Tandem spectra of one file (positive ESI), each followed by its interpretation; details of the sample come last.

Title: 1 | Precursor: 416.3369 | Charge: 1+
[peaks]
416.336   100 C23H46NO5+ precursor
85.029   65 C4H5O2+
60.081   11 C3H10N+
145.049   10 C6H9O4+
339.251   4 C20H35O4+
144.102   3
103.038   2
237.220   2
69.071   1
219.211   1
357.262   1
95.085   1
135.117   1
255.157   1
71.087   1
97.100   1
109.102   1
83.086   1
137.131   1
111.081   1
$$$$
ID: Lipid: CAR 16:0;O (C23H45NO5, [M+H]+). Elutes at 44.2 min.

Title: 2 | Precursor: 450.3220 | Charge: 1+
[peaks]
414.301   100 C26H40NO3+
339.269   24 C24H35O+
321.258   11 C24H33+
76.041   9
415.303   8
215.180   6
158.083   4
229.160   3
161.134   3
340.272   3
201.165   3
135.118   3
211.149   2
278.176   2
252.160   2 C14H22NO3+
304.192   2
229.195   2 C17H25+
175.149   2 C13H19+
243.176   2
149.134   2
243.211   2 C18H27+
147.118   2
$$$$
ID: glycodeoxycholic acid, C26H43NO5, [M+H]+, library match (level 2). SMILES C(NC(=O)CCC(C)C1CCC2C3CCC4CC(O)CCC4(C)C3CC(O)C12C)C(=O)O. Elutes at 44.4 min.

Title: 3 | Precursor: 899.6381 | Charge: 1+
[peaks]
450.320   100 C26H44NO5+
414.299   49 C26H40NO3+
432.311   44 C26H42NO4+
451.324   11
899.632   6 C52H87N2O10+ precursor
433.313   5
415.305   5
$$$$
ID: Composition C52H87N2O10+; not identified further. Likely class: Steroids and steroid derivatives. (p = 1.00). Elutes at 44.5 min.

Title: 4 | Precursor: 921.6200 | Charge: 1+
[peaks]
472.302   100 C26H43NNaO5+
921.613   43 C52H86N2NaO10+ precursor
473.306   12
895.053   2
857.798   2
918.787   2
$$$$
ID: Composition C52H86N2NaO10+; not identified further. (p = 0.99). Elutes at 44.5 min.

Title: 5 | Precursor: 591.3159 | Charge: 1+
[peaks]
591.312   100 C30H48NaO10+ precursor
415.281   46 C24H40NaO4+
199.021   10 C6H8NaO6+
416.282   4
217.031   2 C6H10NaO7+
397.270   1
397.306   1
163.001   1
173.096   1
181.006   1
573.290   1
129.091   1
157.013   1
76.932   1
362.286   1
526.970   1
189.165   1
163.147   1
123.079   1
582.792   1
221.152   1
341.286   1
$$$$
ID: C30H48NaO10+; most likely C30H48O10 as [M+Na]+. No structure assigned. Likely class: Steroids and steroid derivatives. (p = 0.96). Elutes at 44.6 min.
Possible structures for C30H48O10 [M+Na]+ (probability): chenodeoxycholoyl-24-O-(beta-glucuronate), CC(CCC(=O)OC1OC(C(=O)O)C(O)C(O)C1O)C1CCC2C3C(O)CC4CC(O)CCC4(C)C3CCC12C (0.18); hyodeoxycholate 6-O-(beta-glucuronate), CC(CCC(=O)O)C1CCC2C3CC(OC4OC(C(=O)O)C(O)C(O)C4O)C4CC(O)CCC4(C)C3CCC12C (0.10); CC(CCC(=O)O)C1CCC2C3C(O)CC4CC(OC5OC(C(=O)O)C(O)C(O)C5O)CCC4(C)C3CCC12C (0.07); deoxycholoyl-24-O-(beta-glucuronate), CC(CCC(=O)OC1OC(C(=O)O)C(O)C(O)C1O)C1CCC2C3CCC4CC(O)CCC4(C)C3CC(O)C12C (0.07); not listed (0.58)

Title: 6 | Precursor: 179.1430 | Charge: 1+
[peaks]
123.080   100 C8H11O+
179.142   82 C12H19O+ precursor
109.065   74 C7H9O+
57.070   36 C4H9+
41.039   25 C3H5+
122.072   24 C8H10O+•
43.018   19 C2H3O+
79.054   12 C6H7+
81.069   10 C6H9+
67.055   10 C5H7+
95.085   8 C7H11+
85.065   8 C5H9O+
93.070   6 C7H9+
55.054   5 C4H7+
105.070   3
77.038   2
69.070   2
107.084   2
91.054   2
43.055   2
107.049   2
71.051   2
$$$$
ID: Composition C12H19O+; not identified further. (p = 1.00). Elutes at 44.7 min.

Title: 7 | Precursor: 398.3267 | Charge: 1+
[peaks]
85.028   100 C4H5O2+
398.326   73 C23H44NO4+ precursor
60.081   15 C3H10N+
339.252   7 C20H35O4+
144.101   3
237.220   3
219.211   2
81.070   1
283.189   1
83.085   1
97.101   1
269.173   1
86.032   1
57.070   1
121.100   1
255.158   1
$$$$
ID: Lipid: CAR 16:1 (C23H43NO4, [M+H]+). Elutes at 44.7 min.

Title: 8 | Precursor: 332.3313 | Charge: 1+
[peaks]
332.331   100 C23H42N+ precursor
91.054   33 C7H7+
240.267   27 C16H34N+
58.065   11 C3H8N+
241.270   1
$$$$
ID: [M]+ of C23H42N: Benzyl-dimethyl-tetradecylammonium, CCCCCCCCCCCCCC[N+](C)(C)Cc1ccccc1, or an isomer much like it. (p = 0.97). Elutes at 44.7 min.
Possible structures for C23H42N [M]+ (probability): Benzyl-dimethyl-tetradecylammonium, CCCCCCCCCCCCCC[N+](C)(C)Cc1ccccc1 (0.97); not listed (0.03)

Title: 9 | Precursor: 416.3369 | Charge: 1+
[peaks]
416.336   100 C23H46NO5+ precursor
85.028   61 C4H5O2+
60.081   13 C3H10N+
145.048   11 C6H9O4+
339.250   5
103.039   3 C4H7O3+
219.209   2
144.102   2
357.260   2
100.112   1
76.039   1
237.220   1
57.033   1
83.085   1
204.119   1
46.066   1
143.104   1
67.055   1
375.181   1
111.079   1
97.101   1
269.170   1
$$$$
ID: [M+H]+ of CAR 16:0;O, C23H45NO5 (rule-based lipid annotation). Elutes at 44.8 min.

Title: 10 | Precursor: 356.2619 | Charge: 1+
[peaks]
81.070   100 C6H9+
95.086   95 C7H11+
67.054   64 C5H7+
339.234   53 C20H35O2S+
109.101   50 C8H13+
157.104   47 C9H17S+
69.070   38 C5H9+
121.101   34 C9H13+
87.026   33 C4H7S+
123.117   32 C9H15+
93.070   29 C7H9+
107.086   26 C8H11+
61.011   24 C2H5S+
135.116   23 C10H15+
279.215   22 C18H31S+
141.036   22 C7H9OS+
83.085   21 C6H11+
171.120   21 C10H19S+
137.133   21 C10H17+
133.101   17 C10H13+
321.224   16 C20H33OS+
113.042   15 C6H9S+
$$$$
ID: Level 4: C20H37NO2S | [M+H]+. Elutes at 44.9 min.

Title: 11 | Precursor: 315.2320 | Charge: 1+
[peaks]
241.194   100 C18H25+
143.085   67 C11H11+
315.230   66 C21H31O2+ precursor
185.132   44 C14H17+
283.205   43 C20H27O+
171.116   41 C13H15+
69.070   39 C5H9+
131.085   37 C10H11+
239.179   31 C18H23+
117.070   27 C9H9+
81.069   27 C6H9+
199.146   26
255.210   25 C19H27+
129.069   24 C10H9+
105.070   23 C8H9+
173.097   23 C12H13O+
93.070   23 C7H9+
67.054   23 C5H7+
155.085   22 C12H11+
265.194   21 C20H25+
167.083   20
255.113   19
$$$$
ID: Composition C21H31O2+; not identified further. (p = 1.00). Elutes at 45.0 min.

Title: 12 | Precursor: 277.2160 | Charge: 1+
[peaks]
93.070   100 C7H9+
121.101   72 C9H13+
79.054   59 C6H7+
81.070   53 C6H9+
107.086   47 C8H11+
135.116   43 C10H15+
95.085   32 C7H11+
69.070   27 C5H9+
55.054   25 C4H7+
149.131   19
83.085   19 C6H11+
105.071   18 C8H9+
109.100   17 C8H13+
43.055   15 C3H7+
57.070   14 C4H9+
133.100   12 C10H13+
277.214   12 C18H29O2+ precursor
145.100   12 C11H13+
119.085   10 C9H11+
67.054   10 C5H7+
77.039   9 C6H5+
85.064   8 C5H9O+
$$$$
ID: Composition C18H29O2+; not identified further. (p = 1.00). Elutes at 45.2 min.

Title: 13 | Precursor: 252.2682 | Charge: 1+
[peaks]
56.049   100 C3H6N+
67.054   34 C5H7+
252.269   32 C17H34N+ precursor
81.070   28 C6H9+
95.086   18 C7H11+
83.086   9 C6H11+
109.102   9
43.055   9 C3H7+
41.039   8 C3H5+
55.054   5 C4H7+
223.096   4
70.066   4
69.070   3
53.038   3
123.115   3
57.069   3
95.051   2
71.085   2
135.116   2
159.872   2
184.204   2
91.053   2
$$$$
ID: Composition C17H34N+; not identified further. (p = 0.99). Elutes at 45.2 min.

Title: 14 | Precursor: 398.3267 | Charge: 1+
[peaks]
85.028   100 C4H5O2+
398.325   87 C23H44NO4+ precursor
60.081   18 C3H10N+
339.251   9 C20H35O4+
144.101   3
237.219   3
57.070   3
219.209   3
69.070   3
135.117   3
83.086   2
81.069   2
157.049   2
247.080   2
283.190   1
121.101   1
139.112   1
241.142   1
86.032   1
177.161   1
67.055   1
123.117   1
$$$$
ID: acylcarnitine; CAR 16:1; C23H43NO4; [M+H]+. Elutes at 45.3 min.

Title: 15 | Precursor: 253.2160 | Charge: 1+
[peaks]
69.070   100 C5H9+
95.085   87 C7H11+
81.070   78 C6H9+
55.054   65 C4H7+
109.101   54 C8H13+
67.054   45 C5H7+
71.049   43 C4H7O+
57.070   42 C4H9+
83.086   39 C6H11+
43.055   38 C3H7+
43.018   36 C2H3O+
57.033   27 C3H5O+
123.117   19 C9H15+
97.100   12 C7H13+
85.065   12 C5H9O+
93.070   12 C7H9+
79.054   11 C6H7+
105.069   9 C8H9+
121.100   9 C9H13+
107.083   8
71.085   8 C5H11+
161.132   6
$$$$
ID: Composition C16H29O2+; not identified further. Likely class: Fatty Acyls. (p = 1.00). Elutes at 45.4 min.

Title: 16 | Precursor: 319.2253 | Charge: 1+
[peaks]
123.116   100 C9H15+
201.164   97 C15H21+
95.086   90 C7H11+
145.101   67 C11H13+
159.117   66 C12H15+
121.101   64 C9H13+
81.070   60 C6H9+
173.131   60 C13H17+
133.101   59 C10H13+
109.101   57 C8H13+
319.224   56 C20H31O3+ precursor
95.050   48
147.116   40 C11H15+
43.018   39
301.216   36 C20H29O2+
119.085   35 C9H11+
125.058   35
67.055   30 C5H7+
107.085   30 C8H11+
105.070   30 C8H9+
189.160   26
185.131   24 C14H17+
$$$$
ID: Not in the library, but it fragments like 2-Androstenone (CC12CCC3C(CCC4CC=CCC43C)C1CCC2=O) offset by +46.0055 = +CH2O2. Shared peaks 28, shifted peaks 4. Formula C20H30O3, [M+H]+. The formula is firmer than the structure. Elutes at 45.4 min.

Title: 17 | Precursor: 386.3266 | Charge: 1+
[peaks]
85.028   100 C4H5O2+
386.325   66 C22H44NO4+ precursor
60.081   16 C3H10N+
327.251   9 C19H35O4+
225.221   4 C15H29O+
144.101   4 C7H14NO2+
57.070   2
86.031   2
109.100   1
95.085   1
69.069   1
$$$$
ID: CAR 15:0, C22H43NO4, [M+H]+; acylcarnitine by its class-specific fragments. Elutes at 45.5 min.

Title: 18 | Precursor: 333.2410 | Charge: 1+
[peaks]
189.163   100 C14H21+
119.085   61 C9H11+
105.070   40 C8H9+
101.060   38 C5H9O2+
259.167   32
91.054   30 C7H7+
133.101   29 C10H13+
301.215   26 C20H29O2+
283.205   26 C20H27O+
69.070   23 C5H9+
93.069   21 C7H9+
315.230   20 C21H31O2+
55.055   18 C4H7+
129.055   18 C6H9O3+
81.070   16 C6H9+
131.085   16 C10H11+
109.101   15 C8H13+
43.055   15 C3H7+
125.059   15 C7H9O2+
241.193   15 C18H25+
97.065   15 C6H9O+
257.188   15 C18H25O+
$$$$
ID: Composition C21H33O3+; not identified further. (p = 1.00). Elutes at 45.5 min.

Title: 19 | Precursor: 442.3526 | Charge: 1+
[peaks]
442.351   100 C25H48NO5+ precursor
85.028   44 C4H5O2+
60.082   16
100.112   16 C6H14N+
145.050   15 C6H9O4+
425.265   6
144.103   6
239.144   5
43.019   4 C2H3O+
397.220   4
133.101   4 C10H13+
268.173   4
85.100   4 C6H13+
141.089   4
69.072   4
149.128   4
95.086   4 C7H11+
370.011   4
145.106   3
58.036   3
239.235   3
401.018   3
$$$$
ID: Fragments are those of a acylcarnitine. Mass fits CAR 18:1;O, C25H47NO5, as [M+H]+. Elutes at 45.7 min.

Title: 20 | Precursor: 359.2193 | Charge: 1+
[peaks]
359.216   100 C20H32NaO4+ precursor
81.069   24 C6H9+
143.083   20
177.094   19
181.101   16 C14H13+
97.102   15
187.150   12
117.069   12 C9H9+
159.048   12
240.184   11
161.132   11 C12H17+
131.086   10 C10H11+
133.062   10 C7H10NaO+
296.700   9
121.064   9 C8H9O+
107.088   9
131.052   8
195.062   8 C8H12NaO4+
109.101   8 C8H13+
256.098   8
67.052   8
155.083   7
$$$$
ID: Composition C20H32NaO4+; not identified further. (p = 0.95). Elutes at 45.7 min.

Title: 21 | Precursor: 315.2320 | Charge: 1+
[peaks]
315.231   100 C21H31O2+ precursor
241.194   76 C18H25+
157.100   58 C12H13+
143.085   50 C11H11+
199.111   50 C14H15O+
131.085   46 C10H11+
171.116   45 C13H15+
283.205   42 C20H27O+
129.069   41 C10H9+
117.070   38 C9H9+
69.070   35 C5H9+
43.055   32 C3H7+
57.070   28 C4H9+
185.131   27
105.070   26 C8H9+
81.070   26 C6H9+
199.147   25 C15H19+
185.095   24 C13H13O+
55.054   24 C4H7+
67.054   24 C5H7+
93.070   23 C7H9+
255.112   23
$$$$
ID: Composition C21H31O2+; not identified further. (p = 1.00). Elutes at 45.9 min.

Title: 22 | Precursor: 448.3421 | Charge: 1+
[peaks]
448.341   100 C27H46NO4+ precursor
85.029   37 C4H5O2+
60.081   18 C3H10N+
95.086   9 C7H11+
81.070   9 C6H9+
67.054   8 C5H7+
109.101   6 C8H13+
135.117   4 C10H15+
149.132   4 C11H17+
93.070   4 C7H9+
121.100   4 C9H13+
144.102   3 C7H14NO2+
79.054   3 C6H7+
83.086   3 C6H11+
69.070   2 C5H9+
163.146   2
107.085   2 C8H11+
389.267   2
123.116   1 C9H15+
177.124   1
91.054   1 C7H7+
55.054   1 C4H7+
$$$$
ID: CAR 20:4, C27H45NO4, [M+H]+ (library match). Elutes at 45.9 min.

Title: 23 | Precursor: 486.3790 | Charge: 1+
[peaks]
486.377   100 C27H52NO6+ precursor
85.028   12 C4H5O2+
325.272   12 C20H37O3+
60.081   4 C3H10N+
279.266   2
409.296   2
381.299   2 C23H41O4+
269.175   1 C15H25O4+
95.086   1 C7H11+
307.261   1
97.100   1 C7H13+
144.101   1 C7H14NO2+
253.173   1
123.117   1 C9H15+
289.250   1
129.091   1 C7H13O2+
297.271   1
237.219   1
74.096   1 C4H12N+
111.081   1 C7H11O+
143.105   1
406.193   1
$$$$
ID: CAR 20:1;O2, C27H51NO6, [M+H]+; acylcarnitine by its class-specific fragments. Elutes at 46.1 min.

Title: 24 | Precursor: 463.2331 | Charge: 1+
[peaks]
287.199   100 C19H27O2+
191.106   80 C12H15O2+
205.121   61 C13H17O2+
141.018   17 C6H5O4+
245.153   15 C16H21O2+
217.121   15 C14H17O2+
159.028   7 C6H7O5+
288.202   7
165.090   7 C10H13O2+
285.184   6 C19H25O2+
231.138   6 C15H19O2+
85.028   6 C4H5O2+
206.124   4
149.059   4
113.022   3
192.109   3
269.190   3
427.207   3
463.230   3 C25H35O8+ precursor
297.184   3
163.075   2
83.085   2
$$$$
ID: Composition C25H35O8+; not identified further. (p = 0.98). Elutes at 46.1 min.

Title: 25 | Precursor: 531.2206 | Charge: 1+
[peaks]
355.187   100 C20H28NaO4+
531.219   77 C26H36NaO10+ precursor
309.181   11 C19H26NaO2+
356.191   8
104.107   2
$$$$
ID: C26H36NaO10+; most likely C26H36O10 as [M+Na]+. No structure assigned. (p = 0.98). Elutes at 46.1 min.

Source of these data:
Sample origin: Homo sapiens
Instrument: 6545 Q-TOF LC/MS
Study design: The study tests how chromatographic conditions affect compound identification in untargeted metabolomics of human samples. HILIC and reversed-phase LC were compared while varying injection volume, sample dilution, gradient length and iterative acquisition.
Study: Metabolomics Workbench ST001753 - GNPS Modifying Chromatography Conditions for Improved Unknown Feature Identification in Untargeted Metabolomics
Keywords: GNPS
